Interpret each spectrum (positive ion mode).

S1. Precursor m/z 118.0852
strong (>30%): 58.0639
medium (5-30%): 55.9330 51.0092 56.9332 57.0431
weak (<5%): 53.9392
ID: The ion is C5H12NO2+. Confidence 0.96. Elutes at 8 s.
Peak formulas, by exact mass: 58.0639 C3H8N+ (C2H4O2 lost)

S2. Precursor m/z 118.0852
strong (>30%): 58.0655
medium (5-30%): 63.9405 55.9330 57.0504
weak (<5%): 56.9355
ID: The ion is C5H12NO2+. Confidence 0.98. Elutes at 17 s.
Peak formulas, by exact mass: 58.0655 C3H8N+ (C2H4O2 lost)

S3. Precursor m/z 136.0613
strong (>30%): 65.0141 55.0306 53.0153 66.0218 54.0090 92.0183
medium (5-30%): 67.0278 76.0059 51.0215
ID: The ion is C5H6N5+. Confidence 1.00. Elutes at 32 s.
Peak formulas, by exact mass: 65.0141 C3HN2+ (C2H5N3 lost); 67.0278 C3H3N2+ (C2H3N3 lost)

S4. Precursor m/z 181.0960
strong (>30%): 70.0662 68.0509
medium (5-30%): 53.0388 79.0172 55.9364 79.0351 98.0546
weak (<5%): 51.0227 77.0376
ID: The ion is C9H13N2O2+. Confidence 0.99. Elutes at 37 s.
Peak formulas, by exact mass: 51.0227 C4H3+; 53.0388 C4H5+; 70.0662 C4H8N+; 79.0172 C5H3O+

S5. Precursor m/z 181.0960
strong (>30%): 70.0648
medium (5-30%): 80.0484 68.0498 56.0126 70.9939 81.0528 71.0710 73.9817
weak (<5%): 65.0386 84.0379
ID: The ion is C9H13N2O2+. Confidence 1.00. Elutes at 37 s.
Peak formulas, by exact mass: 56.0126 C2H2NO+; 65.0386 C5H5+; 68.0498 C4H6N+; 70.0648 C4H8N+; 80.0484 C5H6N+

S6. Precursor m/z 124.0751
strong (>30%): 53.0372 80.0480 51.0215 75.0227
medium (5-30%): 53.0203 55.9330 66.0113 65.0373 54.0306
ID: C7H10NO+; most likely C7H9NO as [M+H]+. No structure assigned. Confidence 0.94. Elutes at 41 s.
Peak formulas, by exact mass: 51.0215 C4H3+ (C3H7NO lost); 53.0372 C4H5+ (C3H5NO lost); 65.0373 C5H5+ (C2H5NO lost); 80.0480 C5H6N+ (C2H4O lost)

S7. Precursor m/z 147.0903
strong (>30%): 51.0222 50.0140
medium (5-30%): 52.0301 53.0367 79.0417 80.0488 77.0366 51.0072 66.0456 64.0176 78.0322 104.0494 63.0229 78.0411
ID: C9H11N2+; most likely C9H10N2 as [M+H]+. No structure assigned. Confidence 0.91. Elutes at 45 s.
Ranked candidates for C9H10N2 [M+H]+: Dimethylbenzimidazole, Cc1cc2nc[nH]c2cc1C 0.18; Myosmine, c1cncc(C2=NCCC2)c1 0.06; 3-[bis(prop-2-ynyl)amino]propanenitrile, C#CCN(CC#C)CCC#N 0.04; 2-(1H-pyrrol-2-ylmethyl)-1H-pyrrole, c1c[nH]c(Cc2ccc[nH]2)c1 0.03; none of these 0.69
Peak formulas, by exact mass: 51.0222 C4H3+ (C5H8N2 lost); 63.0229 C5H3+ (C4H8N2 lost); 64.0176 C4H2N+ (C5H9N lost); 78.0322 C5H4N+ (C4H7N lost); 80.0488 C5H6N+ (C4H5N lost); 104.0494 C7H6N+ (C2H5N lost)

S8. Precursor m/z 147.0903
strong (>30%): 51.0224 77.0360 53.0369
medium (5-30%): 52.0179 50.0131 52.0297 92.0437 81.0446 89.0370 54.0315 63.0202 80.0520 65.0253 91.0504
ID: C9H11N2+; most likely C9H10N2 as [M+H]+. No structure assigned. Confidence 0.98. Elutes at 48 s.
Ranked candidates for C9H10N2 [M+H]+: Dimethylbenzimidazole, Cc1cc2nc[nH]c2cc1C 0.22; Myosmine, c1cncc(C2=NCCC2)c1 0.05; none of these 0.73
Peak formulas, by exact mass: 51.0224 C4H3+ (C5H8N2 lost); 52.0179 C3H2N+ (C6H9N lost); 53.0369 C4H5+ (C5H6N2 lost); 81.0446 C4H5N2+ (C5H6 lost); 89.0370 C7H5+ (C2H6N2 lost)

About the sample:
Organism: Antarctic bacteria
MS platform: Agilent QTOF
Treatment: sodium nitroprusside (SNP)
Medium: YES
Dataset: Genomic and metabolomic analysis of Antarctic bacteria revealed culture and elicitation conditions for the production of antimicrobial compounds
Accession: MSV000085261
